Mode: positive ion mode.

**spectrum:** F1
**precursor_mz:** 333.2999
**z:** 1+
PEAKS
81.0701=6 = C6H9+
85.1014=51 = C6H13+
89.0598=100
95.0855=6 = C7H11+
107.0702=8 = C4H11O3+
109.1010=7 = C8H13+
133.0861=22
151.0967=63 = C6H15O4+
233.1535=5
283.2426=11
-> The ion is C19H41O4+. Confidence 1.00. It comes off at 11.0 min.

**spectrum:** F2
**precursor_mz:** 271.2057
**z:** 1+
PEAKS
81.0701=4 = C6H9+
109.1010=5 = C8H13+
157.1013=3 = C12H13+
159.1172=3 = C12H15+
175.1119=6 = C12H15O+
187.1119=19 = C13H15O+
215.1438=3 = C15H19O+
229.1591=3 = C16H21O+
253.1956=6 = C19H25+
271.2058=100 = precursor
-> The ion is C19H27O+. Confidence 1.00. It comes off at 11.0 min.

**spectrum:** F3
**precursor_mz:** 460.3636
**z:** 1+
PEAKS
81.0702=10 = C6H9+
119.0857=20 = C9H11+
141.1274=10 = C9H17O+
171.1017=20 = C9H15O3+
171.1383=6 = C10H19O2+
199.1326=9 = C11H19O3+
213.1486=35 = C12H21O3+
257.2114=100 = C15H29O3+
289.2018=6 = C15H29O5+
411.3119=6 = C24H43O5+
-> C25H50NO6+; most likely C25H46O6 as [M+NH4]+. No structure assigned. Confidence 0.86. It comes off at 11.4 min.

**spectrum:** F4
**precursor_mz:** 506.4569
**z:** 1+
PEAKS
95.0857=6 = C7H11+
109.1014=11 = C8H13+
119.0857=4 = C9H11+
137.0961=5 = C9H13O+
154.1228=61 = C9H16NO+
186.1491=100 = C10H20NO2+
474.4289=8
506.4568=33 = precursor
-> C32H60NO3+; most likely C32H59NO3 as [M+H]+. No structure assigned. Confidence 0.91. It comes off at 11.7 min.
Candidates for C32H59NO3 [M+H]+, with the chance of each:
CCCCCCCCC=CCCCCCCCCCCCC(=O)NCC1(CC(=O)OC)CCCCC1 (in silico), p=0.20
not listed, p=0.80

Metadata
Source given for the study: environmental samples
MS platform: Q Exactive
Study design: Environmental dissolved organic matter (DOM) samples were collected from coral reefs in Mo'orea, Polynesia in 2021, apparently in a diel sampling design.
Sample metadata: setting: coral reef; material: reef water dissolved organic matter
Dataset: Moorea2021 Diel PearlJam Recharge
Repository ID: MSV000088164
